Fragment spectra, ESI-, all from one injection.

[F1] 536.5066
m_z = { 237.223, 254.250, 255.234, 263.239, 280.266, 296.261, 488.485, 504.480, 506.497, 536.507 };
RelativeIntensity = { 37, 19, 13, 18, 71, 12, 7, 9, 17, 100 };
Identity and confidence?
[M-H]- of Cer 34:1;O2, C34H67NO3; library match, given at the level the spectrum supports. Sum composition; the individual chains are not resolved. Retention 642 s. Energy setting: 25.
Assigned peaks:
237.223: C16H29O-
254.250: C16H32NO-
255.234: C16H31O2-
263.239: C18H31O-
280.266: C18H34NO-
296.261: C18H34NO2-
488.485: C33H62NO- (loss of CH4O2)
504.480: C33H62NO2- (loss of CH4O)
506.497: C33H64NO2- (loss of CH2O)
536.507: precursor

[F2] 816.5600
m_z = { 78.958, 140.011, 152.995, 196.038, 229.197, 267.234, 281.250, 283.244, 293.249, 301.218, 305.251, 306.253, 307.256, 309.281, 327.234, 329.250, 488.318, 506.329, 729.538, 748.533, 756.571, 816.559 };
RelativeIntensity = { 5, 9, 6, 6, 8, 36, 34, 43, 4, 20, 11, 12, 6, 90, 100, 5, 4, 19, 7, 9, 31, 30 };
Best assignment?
Fragments are those of a phosphatidylethanolamine. Mass fits PE 20:1_22:6, C47H80NO8P, as [M-H]-. Double-bond positions are not determined. Retention 644 s. Energy setting: 25.
Assigned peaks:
196.038: C5H11NO5P-
229.197: C17H25-
267.234: C17H31O2-
281.250: C18H33O2-
283.244: C21H31-
293.249: C19H33O2-
301.218: C20H29O2-
309.281: C20H37O2-
327.234: C22H31O2-
329.250: C22H33O2-
506.329: C32H44NO4-
748.533: C43H75NO7P- (loss of C4H4O)
816.559: precursor

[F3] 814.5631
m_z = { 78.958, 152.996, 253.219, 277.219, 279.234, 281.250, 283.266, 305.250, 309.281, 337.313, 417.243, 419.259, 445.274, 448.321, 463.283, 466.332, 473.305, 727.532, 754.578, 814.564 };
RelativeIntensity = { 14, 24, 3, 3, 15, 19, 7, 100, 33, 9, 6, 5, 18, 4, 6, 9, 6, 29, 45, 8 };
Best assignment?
[M-H]- of PS 38:2, C44H82NO10P. Retention 644 s. Energy setting: 25.
Assigned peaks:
152.996: C3H6O5P-
279.234: C18H31O2-
281.250: C18H33O2-
283.266: C18H35O2-
305.250: C20H33O2-
309.281: C20H37O2-
337.313: C22H41O2-
417.243: C21H38O6P-
419.259: C21H40O6P-
445.274: C23H42O6P-
466.332: C23H49NO6P-
473.305: C25H46O6P-
727.532: C41H76O8P- (loss of C3H5NO2)
814.564: precursor

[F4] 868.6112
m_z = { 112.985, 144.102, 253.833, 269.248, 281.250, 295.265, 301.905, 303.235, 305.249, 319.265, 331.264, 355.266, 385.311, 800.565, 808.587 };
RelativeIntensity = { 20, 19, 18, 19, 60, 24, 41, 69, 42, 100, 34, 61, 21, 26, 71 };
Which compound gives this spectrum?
[M+HCOO]- of PC 39:4, C47H86NO8P (rule-based lipid annotation). Only the total of carbons and double bonds is known. Retention 646 s. Energy setting: 25.
Assigned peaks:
281.250: C18H33O2-
295.265: C19H35O2-
303.235: C20H31O2-
305.249: C20H33O2-
319.265: C21H35O2-
355.266: C24H35O2-
808.587: C46H83NO8P- (loss of C2H4O2)

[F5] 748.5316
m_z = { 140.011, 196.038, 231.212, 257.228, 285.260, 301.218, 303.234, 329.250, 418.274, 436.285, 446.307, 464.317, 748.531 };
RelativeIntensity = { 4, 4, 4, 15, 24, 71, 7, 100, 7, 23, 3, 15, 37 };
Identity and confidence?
The ion is C43H75NO7P-. Retention 646 s. Energy setting: 25.
Assigned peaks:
196.038: C5H11NO5P-
231.212: C17H27-
257.228: C19H29-
285.260: C21H33-
301.218: C20H29O2-
303.234: C20H31O2-
329.250: C22H33O2-
418.274: C21H41NO5P-
436.285: C21H43NO6P-
464.317: C23H47NO6P-
748.531: precursor

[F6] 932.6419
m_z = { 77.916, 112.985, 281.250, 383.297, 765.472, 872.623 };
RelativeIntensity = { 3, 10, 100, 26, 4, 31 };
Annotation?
Level 3: PC 18:1_26:6 | C52H90NO8P | [M+HCOO]-. Chain lengths come from the fragments; sn-positions and double-bond positions are open. Retention 646 s. Energy setting: 25.
Assigned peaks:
281.250: C18H33O2-
383.297: C26H39O2-

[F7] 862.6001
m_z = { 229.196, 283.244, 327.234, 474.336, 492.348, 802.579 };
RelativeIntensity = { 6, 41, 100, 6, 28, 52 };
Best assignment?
C49H85NO9P-; most likely C48H84NO7P as [M+HCOO]-. No structure assigned. Retention 647 s. Energy setting: 25.
Assigned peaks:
229.196: C17H25-
283.244: C21H31-
327.234: C22H31O2-
474.336: C25H49NO5P-
492.348: C25H51NO6P-
802.579: C47H81NO7P- (loss of C2H4O2)

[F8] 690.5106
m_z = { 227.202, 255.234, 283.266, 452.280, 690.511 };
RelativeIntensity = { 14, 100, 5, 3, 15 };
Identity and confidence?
Level 3: PE 16:0_16:0 | C37H74NO8P | [M-H]-. Branching and the place of the chain on the backbone are not determined. Retention 647 s. Energy setting: 25.
Assigned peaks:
227.202: C14H27O2-
255.234: C16H31O2-
283.266: C18H35O2-
690.511: precursor

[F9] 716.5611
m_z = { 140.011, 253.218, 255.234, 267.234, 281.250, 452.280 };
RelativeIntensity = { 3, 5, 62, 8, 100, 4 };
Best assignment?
C40H79NO7P-; most likely C40H80NO7P as [M-H]-. No structure assigned. Retention 648 s. Energy setting: 25.
Assigned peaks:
253.218: C16H29O2-
255.234: C16H31O2-
267.234: C17H31O2-
281.250: C18H33O2-

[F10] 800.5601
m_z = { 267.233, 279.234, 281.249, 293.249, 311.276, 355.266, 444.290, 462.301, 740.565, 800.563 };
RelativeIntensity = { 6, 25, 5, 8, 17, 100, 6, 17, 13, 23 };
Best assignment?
[M-H]- of C47H80NO7P. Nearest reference: PE O-42:8; the fit is partial. Sum composition; the individual chains are not resolved. Co-elutes with F4, which gives this ion as a fragment: possibly formed in the source. Retention 648 s. Energy setting: 25.
Assigned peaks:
281.249: C18H33O2-
355.266: C24H35O2-
800.563: precursor

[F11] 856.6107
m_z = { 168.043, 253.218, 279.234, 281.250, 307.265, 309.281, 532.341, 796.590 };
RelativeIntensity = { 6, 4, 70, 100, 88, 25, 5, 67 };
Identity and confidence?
[M+HCOO]- of PC 18:1_20:2, C46H86NO8P (rule-based lipid annotation). Retention 649 s. Energy setting: 25.
Assigned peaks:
168.043: C4H11NO4P-
279.234: C18H31O2-
281.250: C18H33O2-
307.265: C20H35O2-
309.281: C20H37O2-
532.341: C27H51NO7P-
796.590: C45H83NO8P- (loss of C2H4O2)

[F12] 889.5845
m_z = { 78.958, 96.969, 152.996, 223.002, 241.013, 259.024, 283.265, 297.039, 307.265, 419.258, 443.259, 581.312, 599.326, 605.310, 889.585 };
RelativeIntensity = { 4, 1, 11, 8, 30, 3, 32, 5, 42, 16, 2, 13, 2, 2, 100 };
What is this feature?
Lipid: PI 18:0_20:2 (C47H87O13P, [M-H]-). Retention 650 s. Energy setting: 25.
Assigned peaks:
152.996: C3H6O5P-
223.002: C6H8O7P-
241.013: C6H10O8P-
259.024: C6H12O9P-
283.265: C18H35O2-
297.039: C9H14O9P-
307.265: C20H35O2-
419.258: C21H40O6P-
443.259: C23H40O6P-
581.312: C27H50O11P-
605.310: C29H50O11P-
889.585: precursor

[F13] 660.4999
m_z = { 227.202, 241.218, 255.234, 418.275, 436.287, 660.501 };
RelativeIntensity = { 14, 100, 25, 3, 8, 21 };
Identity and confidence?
The ion is C36H71NO7P-. Likely class: Glycerophospholipids. Retention 650 s. Energy setting: 25.
Assigned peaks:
227.202: C14H27O2-
241.218: C15H29O2-
255.234: C16H31O2-
660.501: precursor

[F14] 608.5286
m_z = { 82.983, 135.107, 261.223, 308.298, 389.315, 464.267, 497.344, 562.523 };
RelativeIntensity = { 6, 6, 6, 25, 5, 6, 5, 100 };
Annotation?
The ion is C37H70NO5-. Retention 651 s. Energy setting: 25.
Assigned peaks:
261.223: C18H29O-
308.298: C20H38NO-
562.523: C36H68NO3- (loss of CH2O2)

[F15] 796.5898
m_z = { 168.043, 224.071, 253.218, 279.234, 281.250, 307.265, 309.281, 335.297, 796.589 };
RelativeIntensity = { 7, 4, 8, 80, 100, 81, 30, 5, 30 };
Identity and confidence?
C45H83NO8P-; most likely C45H84NO8P as [M-H]-. No structure assigned. Retention 652 s. Energy setting: 25.
Assigned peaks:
168.043: C4H11NO4P-
224.071: C7H15NO5P-
253.218: C16H29O2-
279.234: C18H31O2-
281.250: C18H33O2-
307.265: C20H35O2-
309.281: C20H37O2-
335.297: C22H39O2-
796.589: precursor

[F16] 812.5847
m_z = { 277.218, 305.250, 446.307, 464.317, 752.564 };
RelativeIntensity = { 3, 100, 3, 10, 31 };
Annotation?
C45H83NO9P-; most likely C44H82NO7P as [M+HCOO]-. No structure assigned. Retention 652 s. Energy setting: 25.
Assigned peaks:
305.250: C20H33O2-
464.317: C23H47NO6P-
752.564: C43H79NO7P- (loss of C2H4O2)

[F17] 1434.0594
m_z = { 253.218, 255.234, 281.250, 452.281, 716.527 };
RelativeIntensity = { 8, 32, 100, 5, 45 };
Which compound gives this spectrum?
The ion is C78H151N2O16P2-. Another ion of the same compound would help confirm this. Retention 654 s. Energy setting: 25.
Assigned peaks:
253.218: C16H29O2-
255.234: C16H31O2-
281.250: C18H33O2-
452.281: C21H43NO7P-

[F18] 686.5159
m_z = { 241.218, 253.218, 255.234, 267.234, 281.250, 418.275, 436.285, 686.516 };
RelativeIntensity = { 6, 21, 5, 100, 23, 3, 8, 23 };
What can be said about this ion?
The ion is C38H73NO7P-. Likely class: Glycerophospholipids. Retention 656 s. Energy setting: 25.
Assigned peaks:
241.218: C15H29O2-
253.218: C16H29O2-
255.234: C16H31O2-
267.234: C17H31O2-
281.250: C18H33O2-
436.285: C21H43NO6P-
686.516: precursor

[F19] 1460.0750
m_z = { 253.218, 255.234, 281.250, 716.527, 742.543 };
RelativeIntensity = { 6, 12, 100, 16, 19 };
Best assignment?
Unknown. Retention 656 s. Energy setting: 25.

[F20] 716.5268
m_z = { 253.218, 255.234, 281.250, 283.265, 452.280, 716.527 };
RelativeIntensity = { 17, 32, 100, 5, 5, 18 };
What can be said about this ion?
Lipid: PE 16:0_18:1 (C39H76NO8P, [M-H]-). Possibly an in-source product of F19. Retention 657 s. Energy setting: 25.
Assigned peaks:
253.218: C16H29O2-
255.234: C16H31O2-
281.250: C18H33O2-
283.265: C18H35O2-
452.280: C21H43NO7P-
716.527: precursor

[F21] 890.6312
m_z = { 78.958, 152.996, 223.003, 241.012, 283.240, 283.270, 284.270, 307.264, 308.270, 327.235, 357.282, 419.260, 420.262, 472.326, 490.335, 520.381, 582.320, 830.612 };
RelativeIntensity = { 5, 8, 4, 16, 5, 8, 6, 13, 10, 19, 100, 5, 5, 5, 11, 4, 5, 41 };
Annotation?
[M+HCOO]- of PC O-42:7, C50H88NO7P. Retention 657 s. Energy setting: 25.
Assigned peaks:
152.996: C3H6O5P-
223.003: C6H8O7P-
241.012: C6H10O8P-
357.282: C24H37O2-
419.260: C28H35O3-
520.381: C34H50NO3-
830.612: C49H85NO7P- (loss of C2H4O2)

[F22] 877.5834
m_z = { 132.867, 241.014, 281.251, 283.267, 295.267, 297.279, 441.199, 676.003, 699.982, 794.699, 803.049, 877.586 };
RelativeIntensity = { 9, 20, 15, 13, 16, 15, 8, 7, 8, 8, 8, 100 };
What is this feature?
phosphatidylinositol; PI 37:1; C46H87O13P; [M-H]-. Only the total of carbons and double bonds is known. Retention 658 s. Energy setting: 25.
Assigned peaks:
241.014: C6H10O8P-
877.586: precursor

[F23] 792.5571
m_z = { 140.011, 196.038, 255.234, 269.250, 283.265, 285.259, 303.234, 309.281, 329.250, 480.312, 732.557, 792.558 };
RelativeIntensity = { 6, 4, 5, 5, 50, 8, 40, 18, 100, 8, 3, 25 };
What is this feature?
Level 3: PE 40:5 | C45H80NO8P | [M-H]-. Sum composition; the individual chains are not resolved. Retention 659 s. Energy setting: 25.
Assigned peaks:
140.011: C2H7NO4P-
196.038: C5H11NO5P-
255.234: C16H31O2-
269.250: C17H33O2-
283.265: C18H35O2-
285.259: C21H33-
303.234: C20H31O2-
309.281: C20H37O2-
329.250: C22H33O2-
480.312: C23H47NO7P-
792.558: precursor

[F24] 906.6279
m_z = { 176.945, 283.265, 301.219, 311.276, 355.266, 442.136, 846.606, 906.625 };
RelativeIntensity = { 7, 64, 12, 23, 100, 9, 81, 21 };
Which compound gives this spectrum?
Lipid: PC 18:0_24:6 (C50H88NO8P, [M+HCOO]-). Chain lengths come from the fragments; sn-positions and double-bond positions are open. Retention 661 s. Energy setting: 25.
Assigned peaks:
283.265: C18H35O2-
301.219: C20H29O2-
311.276: C23H35-
355.266: C24H35O2-
846.606: C49H85NO8P- (loss of C2H4O2)
906.625: precursor

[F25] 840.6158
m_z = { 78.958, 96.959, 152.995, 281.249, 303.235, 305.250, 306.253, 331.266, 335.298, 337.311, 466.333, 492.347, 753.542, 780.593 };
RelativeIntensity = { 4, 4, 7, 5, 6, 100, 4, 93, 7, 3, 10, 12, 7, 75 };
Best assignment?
C47H87NO9P-; most likely C46H86NO7P as [M+HCOO]-. No structure assigned. Retention 662 s. Energy setting: 25.
Assigned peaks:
281.249: C18H33O2-
303.235: C20H31O2-
305.250: C20H33O2-
331.266: C22H35O2-
492.347: C25H51NO6P-
780.593: C45H83NO7P- (loss of C2H4O2)

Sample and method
Sample origin: Homo sapiens
Mass spectrometer: ABI Sciex 6600 TripleTOF
Sample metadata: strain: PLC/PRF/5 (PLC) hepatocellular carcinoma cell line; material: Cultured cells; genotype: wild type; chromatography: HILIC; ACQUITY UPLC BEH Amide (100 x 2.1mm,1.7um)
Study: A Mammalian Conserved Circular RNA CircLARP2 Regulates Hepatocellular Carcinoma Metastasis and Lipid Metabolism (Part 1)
